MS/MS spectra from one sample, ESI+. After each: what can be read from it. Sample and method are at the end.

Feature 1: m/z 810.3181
69.0341 [6] "C4H5O+"; 83.0498 [4] "C5H7O+"; 111.0444 [8] "C6H7O2+"; 129.0547 [14] "C6H9O3+";
135.0804 [6] "C9H11O+"; 161.0596 [49] "C10H9O2+"; 164.0705 [5] "C9H10NO2+"; 189.0758 [11] "C8H13O5+";
298.1436 [100] "C18H20NO3+"; 340.1544 [4] "C20H22NO4+"; 486.2122 [34] "C26H32NO8+"
Identity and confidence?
Likely formula C38H51NO18 ([M+H]+, ion C38H52NO18+). Confidence 0.99. RT 290 s.

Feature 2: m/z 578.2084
81.0339 [5] "C5H5O+"; 85.0289 [56] "C4H5O2+"; 87.0082 [12] "C3H3O3+"; 97.0288 [25] "C5H5O2+";
99.0445 [6] "C5H7O2+"; 105.0185 [93] "C3H5O4+"; 109.0287 [25] "C6H5O2+"; 127.0390 [100];
145.0495 [64] "C6H9O4+"; 147.0284 [4]; 159.0287 [14] "C6H7O5+"; 189.0388 [5] "C7H9O6+";
207.0651 [17] "C11H11O4+"; 208.0684 [11]; 213.0391 [13] "C9H9O6+"; 231.0498 [64] "C9H11O7+";
249.0602 [21] "C9H13O8+"; 253.0711 [4] "C12H13O6+"; 271.0820 [3]; 393.1013 [3]
What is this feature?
Likely formula C24H32O15 ([M+NH4]+, ion C24H36NO15+). Confidence 0.97. RT 290 s.

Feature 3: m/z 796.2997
69.0341 [5] "C4H5O+"; 111.0443 [3]; 129.0546 [11] "C6H9O3+"; 147.0439 [41] "C9H7O2+";
189.0757 [8] "C8H13O5+"; 191.0701 [4] "C11H11O3+"; 284.1278 [100] "C17H18NO3+"; 326.1374 [3];
472.1964 [21] "C25H30NO8+"
Best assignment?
Likely formula C37H49NO18 ([M+H]+, ion C37H50NO18+). Class: Organooxygen compounds. Confidence 0.98. RT 291 s.

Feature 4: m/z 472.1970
69.0341 [16] "C4H5O+"; 83.0497 [8] "C5H7O+"; 85.0289 [5] "C4H5O2+"; 111.0443 [8] "C6H7O2+";
121.0649 [7] "C8H9O+"; 129.0546 [27] "C6H9O3+"; 147.0439 [99] "C9H7O2+"; 189.0756 [7] "C8H13O5+";
284.1278 [100] "C17H18NO3+ loss of C8H12O5"; 326.1378 [5] "C19H20NO4+ loss of C6H10O4"
What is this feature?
Likely formula C25H29NO8 ([M+H]+, ion C25H30NO8+). Confidence 0.99. RT 291 s.

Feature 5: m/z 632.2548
85.0291 [7] "C4H5O2+"; 93.0703 [14] "C7H9+"; 97.0288 [100] "C5H5O2+"; 107.0859 [13] "C8H11+";
111.0443 [8] "C6H7O2+"; 119.0857 [45] "C9H11+"; 121.1013 [37] "C9H13+"; 123.0444 [7] "C7H7O2+";
149.0965 [17] "C10H13O+"; 163.0751 [9] "C10H11O2+"; 164.0834 [10] "C10H12O2+•"; 167.1068 [8] "C10H15O2+";
171.1164 [8] "C13H15+"; 189.0909 [27] "C12H13O2+"; 189.1271 [9] "C13H17O+"; 199.1119 [21] "C14H15O+";
203.1066 [11] "C13H15O2+"; 217.1223 [60] "C14H17O2+"; 227.1062 [12] "C15H15O2+"; 245.1171 [65] "C15H17O3+";
263.1278 [37] "C15H19O4+"; 281.1381 [33] "C15H21O5+"
What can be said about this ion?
Likely formula C28H38O15 ([M+NH4]+, ion C28H42NO15+). Confidence 0.94. RT 296 s.

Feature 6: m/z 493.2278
67.0549 [6]; 81.0704 [30] "C6H9+"; 85.0289 [8] "C4H5O2+"; 85.0653 [4] "C5H9O+";
93.0703 [5] "C7H9+"; 95.0859 [10] "C7H11+"; 97.1016 [7] "C7H13+"; 109.0287 [8] "C6H5O2+";
111.0806 [3] "C7H11O+"; 123.1169 [100] "C9H15+"; 127.0390 [16]; 133.1012 [4] "C10H13+";
141.1272 [7] "C9H17O+"; 151.1117 [32] "C10H15O+"; 169.1222 [95] "C10H17O2+"; 187.1328 [59] "C10H19O3+";
277.1436 [3]; 295.1536 [10] "C16H23O5+ loss of C6H14O7"; 313.1642 [16] "C16H25O6+ loss of C6H12O6"; 331.0840 [4];
331.1747 [46] "C16H27O7+ loss of C6H10O5"
Which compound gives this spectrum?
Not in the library, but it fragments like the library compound (CC1=CCCC(C)CCOC2OC(COC3OCC(O)C(O)C3OC1=O)C(O)C(O)C2O) offset by +30.0106 = +CH2O. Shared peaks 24, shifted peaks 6. That gives C22H36O12 ([M+H]+). Treat the relationship as a lead only. RT 300 s.

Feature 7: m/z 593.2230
57.0342 [6] "C3H5O+"; 85.0289 [8] "C4H5O2+"; 99.0808 [58] "C6H11O+"; 105.0184 [4];
109.0286 [4] "C6H5O2+"; 127.0390 [10]; 145.0496 [3]; 159.0285 [4] "C6H7O5+";
229.0857 [5] "C14H13O3+"; 241.0856 [10] "C15H13O3+"; 243.1020 [3]; 253.0856 [10] "C16H13O3+";
259.0961 [26] "C15H15O4+"; 281.1532 [13] "C19H21O2+"; 291.1371 [4]; 309.1480 [25] "C20H21O3+";
327.1587 [67] "C20H23O4+"; 345.1693 [100] "C20H25O5+"; 593.2145 [4]
Annotation?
Likely formula C29H36O13 ([M+H]+, ion C29H37O13+). Confidence 0.96. RT 302 s.

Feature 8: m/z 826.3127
69.0341 [4]; 129.0546 [9] "C6H9O3+"; 177.0545 [49] "C10H9O3+"; 189.0757 [6] "C8H13O5+";
314.1383 [100] "C18H20NO4+"; 356.1485 [5] "C20H22NO5+"; 502.2067 [32] "C26H32NO9+"
Annotation?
Likely formula C38H51NO19 ([M+H]+, ion C38H52NO19+). Class: Organooxygen compounds. Confidence 0.99. RT 303 s.

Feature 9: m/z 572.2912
57.0342 [6] "C3H5O+"; 69.0342 [11] "C4H5O+"; 69.0706 [18] "C5H9+"; 73.0290 [44] "C3H5O2+";
85.0289 [42] "C4H5O2+"; 97.0288 [58] "C5H5O2+"; 111.1171 [16] "C8H15+"; 115.0392 [53] "C5H7O3+";
127.0390 [26]; 133.0495 [100] "C5H9O4+"; 145.0494 [45] "C6H9O4+"; 157.0491 [9] "C7H9O4+";
163.0600 [25] "C6H11O5+"; 169.0494 [6] "C8H9O4+"; 211.0600 [33] "C10H11O5+"; 223.0602 [10] "C11H11O5+";
229.0708 [23] "C10H13O6+"; 241.0706 [14] "C11H13O6+"; 247.0808 [17] "C10H15O7+"; 259.0810 [27] "C11H15O7+";
265.0916 [25] "C10H17O8+"; 295.1021 [21] "C11H19O9+"
Best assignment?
Likely formula C24H42O14 ([M+NH4]+, ion C24H46NO14+). Confidence 0.99. RT 303 s.

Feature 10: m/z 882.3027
69.0342 [4]; 127.0390 [3]; 129.0546 [9] "C6H9O3+"; 147.0439 [45] "C9H7O2+";
189.0754 [4]; 284.1278 [100] "C17H18NO3+"; 326.1368 [3]; 472.1964 [28] "C25H30NO8+"
What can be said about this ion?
Likely formula C40H51NO21 ([M+H]+, ion C40H52NO21+). Class: Organooxygen compounds. Confidence 0.96. RT 304 s.

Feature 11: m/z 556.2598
69.0341 [6] "C4H5O+"; 81.0340 [6] "C5H5O+"; 85.0289 [57] "C4H5O2+"; 87.0082 [13] "C3H3O3+";
97.0288 [23] "C5H5O2+"; 99.0444 [7] "C5H7O2+"; 105.0185 [100] "C3H5O4+"; 109.0287 [25] "C6H5O2+";
127.0390 [100]; 145.0495 [55] "C6H9O4+"; 147.0288 [4]; 159.0287 [12] "C6H7O5+";
189.0392 [5] "C7H9O6+"; 213.0392 [11] "C9H9O6+"; 231.0498 [43] "C9H11O7+"; 249.0603 [16] "C9H13O8+";
253.0701 [4]
Which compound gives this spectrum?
Likely formula C23H38O14 ([M+NH4]+, ion C23H42NO14+). Confidence 0.99. RT 305 s.

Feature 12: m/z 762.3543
85.0289 [6] "C4H5O2+"; 105.0185 [6] "C3H5O4+"; 127.0390 [8]; 145.0494 [4] "C6H9O4+";
163.0753 [3]; 181.0857 [15] "C10H13O3+"; 189.0910 [4] "C12H13O2+"; 203.1064 [18] "C13H15O2+";
215.1064 [7] "C14H15O2+"; 221.1170 [18] "C13H17O3+"; 299.2002 [100] "C20H27O2+"; 317.2107 [49] "C20H29O3+";
341.2099 [4]; 407.2209 [3]
Which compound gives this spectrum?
Likely formula C35H52O17 ([M+NH4]+, ion C35H56NO17+). Confidence 0.98. RT 306 s.

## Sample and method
Source: Teucrium scorodonia
Mass spectrometer: Orbitrap Fusion
Material: leaf
Setting: botanical garden, adult live plants
Dataset: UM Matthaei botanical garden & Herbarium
